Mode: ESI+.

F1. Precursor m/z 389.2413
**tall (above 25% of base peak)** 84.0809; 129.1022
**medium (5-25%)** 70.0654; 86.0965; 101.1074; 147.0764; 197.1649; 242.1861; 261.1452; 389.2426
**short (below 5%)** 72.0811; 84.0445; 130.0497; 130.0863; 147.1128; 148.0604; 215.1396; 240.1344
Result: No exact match. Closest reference: H-Lys-Leu-OH, CC(C)CC(NC(=O)C(N)CCCCN)C(=O)O ([M+H]+ 260.1969), shifted by +129.0426 (+C5H7NO3). (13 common, 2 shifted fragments) Ion C17H33N4O6+, neutral C17H32N4O6. The link is tentative. Elutes at 0.7 min.
Assigned peaks: m/z 84.0445 C4H6NO+; m/z 84.0809 C5H10N+; m/z 86.0965 C5H12N+; m/z 101.1074 C5H13N2+; m/z 129.1022 C6H13N2O+; m/z 130.0497 C5H8NO3+; m/z 130.0863 C6H12NO2+; m/z 147.0764 C5H11N2O3+; m/z 147.1128 C6H15N2O2+; m/z 197.1649 C11H21N2O+; m/z 215.1396 C10H19N2O3+; m/z 242.1861 C12H24N3O2+; m/z 261.1452 C11H21N2O5+; m/z 389.2426 C17H33N4O6+ (precursor)

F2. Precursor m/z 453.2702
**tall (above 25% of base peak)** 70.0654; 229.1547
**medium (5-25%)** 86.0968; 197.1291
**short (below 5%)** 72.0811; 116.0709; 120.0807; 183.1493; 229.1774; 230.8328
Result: Ion formula C22H37N4O6+; adduct and structure open. Confidence 1.00. Elutes at 6.3 min.
Assigned peaks: m/z 70.0654 C4H8N+; m/z 86.0968 C5H12N+; m/z 197.1291 C10H17N2O2+; m/z 229.1547 C11H21N2O3+

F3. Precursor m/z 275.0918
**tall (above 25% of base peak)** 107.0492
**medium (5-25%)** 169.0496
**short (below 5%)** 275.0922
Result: phloretin, O=C(CCc1ccc(O)cc1)c1c(O)cc(O)cc1O; C15H14O5, [M+H]+. No standard was run. Confidence 0.93. Elutes at 8.0 min.
Possible structures for C15H14O5 [M+H]+ (probability): phloretin, O=C(CCc1ccc(O)cc1)c1c(O)cc(O)cc1O 93%; none of these 7%
Assigned peaks: m/z 107.0492 C7H7O+ hydroxybenzyl; m/z 169.0496 C8H9O4+ (piece *CC(=O)c1c(O)cc(O)cc1O); m/z 275.0922 C15H15O5+ (precursor)

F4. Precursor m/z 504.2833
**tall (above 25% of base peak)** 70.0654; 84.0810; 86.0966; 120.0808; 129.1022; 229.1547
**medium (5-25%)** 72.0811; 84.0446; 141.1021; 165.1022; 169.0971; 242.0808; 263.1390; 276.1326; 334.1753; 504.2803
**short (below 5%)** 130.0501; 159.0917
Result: Likely formula C25H37N5O6 ([M+H]+, ion C25H38N5O6+). Confidence 0.94. Elutes at 4.4 min.
Assigned peaks: m/z 70.0654 C4H8N+; m/z 72.0811 C4H10N+; m/z 84.0446 C4H6NO+; m/z 84.0810 C5H10N+; m/z 86.0966 C5H12N+; m/z 120.0808 C8H10N+; m/z 129.1022 C6H13N2O+; m/z 130.0501 C5H8NO3+; m/z 141.1021 C7H13N2O+; m/z 159.0917 C10H11N2+; m/z 165.1022 C9H13N2O+; m/z 169.0971 C8H13N2O2+; m/z 229.1547 C11H21N2O3+; m/z 242.0808 C14H12NO3+; m/z 263.1390 C14H19N2O3+; m/z 334.1753 C17H24N3O4+; m/z 504.2803 C25H38N5O6+ (precursor)

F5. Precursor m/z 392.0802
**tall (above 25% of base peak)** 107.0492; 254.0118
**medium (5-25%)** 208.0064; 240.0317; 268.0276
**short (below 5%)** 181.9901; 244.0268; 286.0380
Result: Tentative composition C18H18NO7S+. Confidence 0.52. Elutes at 8.0 min.
Assigned peaks: m/z 107.0492 C7H7O+; m/z 208.0064 C9H6NO3S+; m/z 240.0317 C10H10NO4S+; m/z 254.0118 C10H8NO5S+; m/z 268.0276 C11H10NO5S+

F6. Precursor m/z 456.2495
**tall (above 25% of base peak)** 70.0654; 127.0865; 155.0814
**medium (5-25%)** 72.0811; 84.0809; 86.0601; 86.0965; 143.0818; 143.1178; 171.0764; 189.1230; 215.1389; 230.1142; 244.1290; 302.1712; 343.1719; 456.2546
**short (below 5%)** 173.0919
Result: Ion C25H34N3O5+; neutral C25H33N3O5, RDBE 11; structure open. Elutes at 1.6 min.
Assigned peaks: m/z 70.0654 C4H8N+; m/z 72.0811 C4H10N+; m/z 84.0809 C5H10N+; m/z 86.0601 C4H8NO+; m/z 86.0965 C5H12N+; m/z 127.0865 C6H11N2O+; m/z 143.0818 C6H11N2O2+; m/z 143.1178 C7H15N2O+; m/z 155.0814 C7H11N2O2+; m/z 171.0764 C7H11N2O3+; m/z 173.0919 C7H13N2O3+; m/z 189.1230 C8H17N2O3+; m/z 215.1389 C10H19N2O3+; m/z 230.1142 C9H16N3O4+; m/z 244.1290 C10H18N3O4+; m/z 302.1712 C13H24N3O5+; m/z 456.2546 C25H34N3O5+ (precursor)

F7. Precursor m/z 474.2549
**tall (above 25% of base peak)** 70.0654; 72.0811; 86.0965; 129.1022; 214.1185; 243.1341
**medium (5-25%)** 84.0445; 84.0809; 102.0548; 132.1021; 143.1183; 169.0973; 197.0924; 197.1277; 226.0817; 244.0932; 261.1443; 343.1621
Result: Likely formula C20H35N5O8 ([M+H]+, ion C20H36N5O8+). Confidence 0.98. Elutes at 1.8 min.
Assigned peaks: m/z 70.0654 C4H8N+; m/z 72.0811 C4H10N+; m/z 84.0445 C4H6NO+; m/z 84.0809 C5H10N+; m/z 86.0965 C5H12N+; m/z 102.0548 C4H8NO2+; m/z 129.1022 C6H13N2O+; m/z 132.1021 C6H14NO2+; m/z 143.1183 C7H15N2O+; m/z 169.0973 C8H13N2O2+; m/z 197.0924 C9H13N2O3+; m/z 197.1277 C10H17N2O2+; m/z 214.1185 C9H16N3O3+; m/z 226.0817 C9H12N3O4+; m/z 243.1341 C11H19N2O4+; m/z 244.0932 C9H14N3O5+; m/z 261.1443 C11H21N2O5+; m/z 343.1621 C14H23N4O6+

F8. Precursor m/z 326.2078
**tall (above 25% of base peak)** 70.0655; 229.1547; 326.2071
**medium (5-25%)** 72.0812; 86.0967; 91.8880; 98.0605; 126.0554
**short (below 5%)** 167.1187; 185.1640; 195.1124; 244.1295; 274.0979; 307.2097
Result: Ion formula C16H28N3O4+; adduct and structure open. Class: Polypeptides. Confidence 1.00. Elutes at 5.5 min.
Assigned peaks: m/z 70.0655 C4H8N+; m/z 72.0812 C4H10N+; m/z 86.0967 C5H12N+; m/z 98.0605 C5H8NO+; m/z 126.0554 C6H8NO2+; m/z 167.1187 C9H15N2O+; m/z 195.1124 C10H15N2O2+; m/z 229.1547 C11H21N2O3+ loss of C5H7NO; m/z 244.1295 C10H18N3O4+ loss of C6H10; m/z 326.2071 C16H28N3O4+ (precursor)

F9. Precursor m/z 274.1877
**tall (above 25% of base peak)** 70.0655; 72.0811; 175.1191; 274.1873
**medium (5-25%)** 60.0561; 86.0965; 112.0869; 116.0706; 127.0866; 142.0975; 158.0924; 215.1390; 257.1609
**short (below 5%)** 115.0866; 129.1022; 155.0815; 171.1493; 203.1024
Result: Likely formula C11H23N5O3 ([M+H]+, ion C11H24N5O3+). Class: Carboxylic acids and derivatives. Confidence 0.95. Elutes at 0.7 min.
Possible structures for C11H23N5O3 [M+H]+ (probability): Arg-Val, CC(C)C(NC(=O)C(N)CCCNC(=N)N)C(=O)O 6%; Valylarginine, CC(C)C(N)C(=O)NC(CCCNC(=N)N)C(=O)O 4%; none of these 90%
Assigned peaks: m/z 70.0655 C4H8N+; m/z 72.0811 C4H10N+; m/z 86.0965 C5H12N+; m/z 112.0869 C5H10N3+; m/z 115.0866 C5H11N2O+; m/z 116.0706 C5H10NO2+; m/z 127.0866 C6H11N2O+; m/z 129.1022 C6H13N2O+; m/z 142.0975 C6H12N3O+; m/z 155.0815 C7H11N2O2+; m/z 158.0924 C6H12N3O2+; m/z 171.1493 C9H19N2O+; m/z 175.1191 C6H15N4O2+ loss of C5H9NO; m/z 215.1390 C10H19N2O3+ loss of CH5N3; m/z 257.1609 C11H21N4O3+ loss of NH3; m/z 274.1873 C11H24N5O3+ (precursor)

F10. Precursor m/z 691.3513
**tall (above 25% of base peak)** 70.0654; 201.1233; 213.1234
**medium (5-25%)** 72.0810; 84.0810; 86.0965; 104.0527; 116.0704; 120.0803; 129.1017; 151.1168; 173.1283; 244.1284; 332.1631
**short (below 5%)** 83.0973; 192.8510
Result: Ion formula C33H51N6O8S+; adduct and structure open. Class: Polypeptides. Confidence 0.98. Elutes at 5.6 min.
Assigned peaks: m/z 70.0654 C4H8N+; m/z 72.0810 C4H10N+; m/z 84.0810 C5H10N+; m/z 86.0965 C5H12N+; m/z 104.0527 C4H10NS+; m/z 116.0704 C5H10NO2+; m/z 120.0803 C8H10N+; m/z 129.1017 C6H13N2O+; m/z 173.1283 C8H17N2O2+; m/z 201.1233 C9H17N2O3+; m/z 213.1234 C10H17N2O3+; m/z 332.1631 C14H26N3O4S+

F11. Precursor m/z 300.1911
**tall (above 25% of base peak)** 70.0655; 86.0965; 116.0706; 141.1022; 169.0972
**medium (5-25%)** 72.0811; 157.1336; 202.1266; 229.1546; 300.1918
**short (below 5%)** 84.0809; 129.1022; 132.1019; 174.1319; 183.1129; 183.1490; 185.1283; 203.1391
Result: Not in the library, but it fragments like diprotin A (CCC(C)C(N)C(=O)N1CCCC1C(=O)NC(C(=O)O)C(C)CC) offset by -42.0470 = -C3H6. (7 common, 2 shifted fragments) So [M+H]+ of C14H25N3O4. The scaffold is a hypothesis. Elutes at 1.3 min.
Assigned peaks: m/z 70.0655 C4H8N+; m/z 72.0811 C4H10N+; m/z 84.0809 C5H10N+; m/z 86.0965 C5H12N+; m/z 116.0706 C5H10NO2+; m/z 129.1022 C6H13N2O+; m/z 132.1019 C6H14NO2+; m/z 141.1022 C7H13N2O+; m/z 169.0972 C8H13N2O2+; m/z 183.1490 C10H19N2O+; m/z 229.1546 C11H21N2O3+ loss of C3H5NO; m/z 300.1918 C14H26N3O4+ (precursor)

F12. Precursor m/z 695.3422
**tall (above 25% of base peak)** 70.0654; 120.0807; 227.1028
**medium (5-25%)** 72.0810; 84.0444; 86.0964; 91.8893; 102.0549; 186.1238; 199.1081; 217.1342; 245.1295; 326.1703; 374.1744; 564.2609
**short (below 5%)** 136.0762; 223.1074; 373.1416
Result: Likely formula C35H46N6O9 ([M+H]+, ion C35H47N6O9+). Class: Polypeptides. Confidence 0.96. Elutes at 5.6 min.
Possible structures for C35H46N6O9 [M+H]+ (probability): CC(C)C(NC(=O)C(CCC(=O)O)NC(=O)C1CCCN1C(=O)C(N)Cc1ccccc1)C(=O)NC(Cc1ccccc1)C(=O)NCC(=O)O (in silico) 20%; none of these 80%
Assigned peaks: m/z 70.0654 C4H8N+; m/z 72.0810 C4H10N+; m/z 84.0444 C4H6NO+; m/z 86.0964 C5H12N+; m/z 102.0549 C4H8NO2+; m/z 120.0807 C8H10N+; m/z 136.0762 C8H10NO+; m/z 186.1238 C8H16N3O2+; m/z 199.1081 C9H15N2O3+; m/z 217.1342 C13H17N2O+; m/z 223.1074 C11H15N2O3+; m/z 227.1028 C10H15N2O4+; m/z 245.1295 C14H17N2O2+; m/z 326.1703 C15H24N3O5+; m/z 373.1416 C20H17N6O2+; m/z 374.1744 C24H24NO3+

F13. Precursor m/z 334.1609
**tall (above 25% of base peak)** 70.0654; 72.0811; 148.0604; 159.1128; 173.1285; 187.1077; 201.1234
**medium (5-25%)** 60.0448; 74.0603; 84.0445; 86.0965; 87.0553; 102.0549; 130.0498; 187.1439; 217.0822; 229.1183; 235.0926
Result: Likely formula C13H23N3O7 ([M+H]+, ion C13H24N3O7+). Confidence 1.00. Elutes at 0.8 min.
Possible structures for C13H23N3O7 [M+H]+ (probability): Val-Ser-Glu, CC(C)C(N)C(=O)NC(CO)C(=O)NC(CCC(=O)O)C(=O)O 44%; none of these 56%
Assigned peaks: m/z 60.0448 C2H6NO+; m/z 70.0654 C4H8N+; m/z 72.0811 C4H10N+; m/z 74.0603 C3H8NO+; m/z 84.0445 C4H6NO+; m/z 86.0965 C5H12N+; m/z 87.0553 C3H7N2O+; m/z 102.0549 C4H8NO2+; m/z 130.0498 C5H8NO3+; m/z 148.0604 C5H10NO4+; m/z 159.1128 C7H15N2O2+; m/z 173.1285 C8H17N2O2+; m/z 187.1077 C8H15N2O3+; m/z 187.1439 C9H19N2O2+; m/z 201.1234 C9H17N2O3+; m/z 217.0822 C8H13N2O5+; m/z 229.1183 C10H17N2O4+; m/z 235.0926 C8H15N2O6+ loss of C5H9NO

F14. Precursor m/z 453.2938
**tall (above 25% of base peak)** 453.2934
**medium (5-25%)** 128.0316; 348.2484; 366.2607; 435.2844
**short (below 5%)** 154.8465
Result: Likely formula C22H42N2O6 ([M+Na]+, ion C22H42N2NaO6+). Class: Carboxylic acids and derivatives. Confidence 0.99. Elutes at 11.1 min.
Possible structures for C22H42N2O6 [M+Na]+ (probability): N-3-hydroxy-13-methyl-hexadecanoyl glycyl-serine, CC(C)CCCCCCCCCCCC(O)CC(=O)NCC(=O)NC(CO)C(=O)O 44%; CCCCCCCCCCCCCCC(O)CC(=O)NCC(=O)NC(CO)C(=O)O (in silico) 5%; none of these 51%
Assigned peaks: m/z 128.0316 C3H7NNaO3+; m/z 366.2607 C19H37NNaO4+ loss of C3H5NO2; m/z 435.2844 C22H40N2NaO5+ loss of H2O; m/z 453.2934 C22H42N2NaO6+ (precursor)

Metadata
Source: Bacteroides thetaiotaomicron
Instrument: Q Exactive
Preparation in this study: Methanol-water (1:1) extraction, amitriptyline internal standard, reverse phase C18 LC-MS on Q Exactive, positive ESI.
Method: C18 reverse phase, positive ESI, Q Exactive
Time: 12 h
Treatment: phloretin
Material: culture supernatant
Setting: anaerobic
Extract: methanol-water (1:1)
Medium: diluted BHI
Dose: 50 uL
Strain: VPI-5482
Dataset: Bacteroides thetaiotaomicron
